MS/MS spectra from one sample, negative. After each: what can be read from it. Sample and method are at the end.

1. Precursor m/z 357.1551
{"peak_list": [[59.014, 100, "C2H3O2-"], [87.009, 54, "C3H3O3-"], [143.072, 38, "C7H11O3-"], [167.071, 20, "C9H11O3-"], [231.888, 22]]}
Interpretation: Composition C17H25O8-; not identified further. Retention time: 12.9 min. CE 30.

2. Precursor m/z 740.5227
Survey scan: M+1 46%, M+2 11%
{"peak_list": [[78.959, 2], [140.012, 5, "C2H7NO4P-"], [255.234, 3], [269.249, 2], [277.177, 3], [277.217, 100, "C18H29O2-"], [277.256, 4], [278.222, 5], [279.234, 4, "C18H31O2-"], [283.264, 36, "C18H35O2-"], [283.302, 3], [291.235, 5], [305.249, 7, "C20H33O2-"], [480.310, 4, "C23H47NO7P-"], [740.524, 9, "C41H75NO8P- (precursor)"]]}
Interpretation: phosphatidylethanolamine; PE 18:0_18:3; C41H76NO8P; [M-H]-. Retention time: 12.9 min. CE 30.

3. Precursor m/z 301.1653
{"peak_list": [[57.035, 34, "C3H5O-"], [59.014, 100, "C2H3O2-"], [87.009, 42, "C3H3O3-"], [97.066, 43, "C6H9O-"], [301.167, 32, "C15H25O6- (precursor)"]]}
Interpretation: Composition C15H25O6-; not identified further. Retention time: 12.9 min. CE 30.

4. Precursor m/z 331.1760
{"peak_list": [[58.930, 8], [59.014, 100, "C2H3O2-"], [84.001, 7], [87.009, 12, "C3H3O3-"], [98.984, 8], [113.061, 8, "C6H9O2-"], [271.117, 15], [281.139, 7, "C15H21O5- (loss of CH6O2)"], [331.177, 18, "C16H27O7- (precursor)"]]}
Interpretation: Composition C16H27O7-; not identified further. Retention time: 12.9 min. CE 30.

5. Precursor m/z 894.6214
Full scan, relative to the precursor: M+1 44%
{"peak_list": [[96.960, 13], [106.896, 10], [186.238, 11], [303.233, 100, "C20H31O2-"], [309.279, 57, "C20H37O2-"], [820.585, 23, "C47H83NO8P- (loss of C3H6O2)"]]}
Interpretation: Head-group and chain ions give phosphatidylcholine: PC 20:1_20:4, C48H86NO8P, [M+CH3COO]-. Retention time: 12.9 min. CE 30.

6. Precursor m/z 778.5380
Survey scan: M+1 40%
{"peak_list": [[140.012, 4, "C2H7NO4P-"], [196.038, 3], [272.228, 3], [295.264, 47, "C19H35O2-"], [303.043, 3], [303.233, 100, "C20H31O2-"], [304.239, 7], [367.667, 3], [485.756, 3], [492.315, 4], [578.936, 3], [778.543, 9, "C44H77NO8P- (precursor)"]]}
Interpretation: [M-H]- of PE 19:1_20:4, C44H78NO8P (rule-based lipid annotation). Double-bond positions are not determined. Retention time: 12.9 min. CE 30.

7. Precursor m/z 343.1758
{"peak_list": [[59.014, 100, "C2H3O2-"], [82.998, 25, "H3O5-"], [87.009, 46, "C3H3O3-"], [97.066, 22, "C6H9O-"], [113.061, 29, "C6H9O2-"], [139.078, 26], [318.102, 25]]}
Interpretation: Composition C17H27O7-; not identified further. Retention time: 12.9 min. CE 30.

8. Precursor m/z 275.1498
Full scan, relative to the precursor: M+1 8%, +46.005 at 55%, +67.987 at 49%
{"peak_list": [[59.014, 100, "C2H3O2-"], [87.009, 58, "C3H3O3-"], [154.951, 35], [275.150, 83, "C13H23O6- (precursor)"]]}
Interpretation: Composition C13H23O6-; not identified further. Retention time: 12.9 min. CE 30.

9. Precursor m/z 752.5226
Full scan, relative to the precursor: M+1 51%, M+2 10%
{"peak_list": [[140.012, 4], [196.038, 4], [259.243, 9, "C19H31-"], [269.248, 49, "C17H33O2-"], [275.203, 3], [303.233, 100, "C20H31O2-"], [304.237, 4], [466.294, 6, "C22H45NO7P-"], [752.524, 6, "C42H75NO8P- (precursor)"]]}
Interpretation: PE 17:0_20:4, C42H76NO8P, [M-H]-; phosphatidylethanolamine by its class-specific fragments. Retention time: 12.9 min. CE 30.

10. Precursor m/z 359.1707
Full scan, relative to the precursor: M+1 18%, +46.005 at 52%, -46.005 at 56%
{"peak_list": [[52.922, 10], [58.934, 11], [59.014, 100, "C2H3O2-"], [87.009, 12, "C3H3O3-"]]}
Interpretation: Composition C17H27O8-; not identified further. Retention time: 12.9 min. CE 30.

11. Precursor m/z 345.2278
{"peak_list": [[59.014, 100, "C2H3O2-"], [87.009, 23, "C3H3O3-"], [113.061, 19, "C6H9O2-"], [164.204, 12], [267.951, 12]]}
Interpretation: Composition C18H33O6-; not identified further. Retention time: 12.9 min. CE 30.

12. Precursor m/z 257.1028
{"peak_list": [[57.035, 79, "C3H5O-"], [59.014, 53, "C2H3O2-"], [87.009, 65, "C3H3O3-"], [97.066, 38, "C6H9O-"], [119.856, 33], [137.061, 46, "C8H9O2-"], [153.093, 100, "C9H13O2-"], [155.071, 46, "C8H11O3-"], [213.113, 61, "C11H17O4- (loss of CO2)"], [257.104, 100, "C12H17O6- (precursor)"]]}
Interpretation: Composition C12H17O6-; not identified further. Retention time: 12.9 min. CE 30.

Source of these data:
Species: Caenorhabditis elegans
Instrument: Thermo Orbitrap ID-X Tribrid
Time: day 1 adult
Material: whole worms (day 1 adults)
Genotype: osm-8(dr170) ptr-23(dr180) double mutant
Medium: NGM plates with OP50, 51 mM NaCl
Method: negative mode lipidomics, C18
Sample: sample source: C.Elegans tissue
Data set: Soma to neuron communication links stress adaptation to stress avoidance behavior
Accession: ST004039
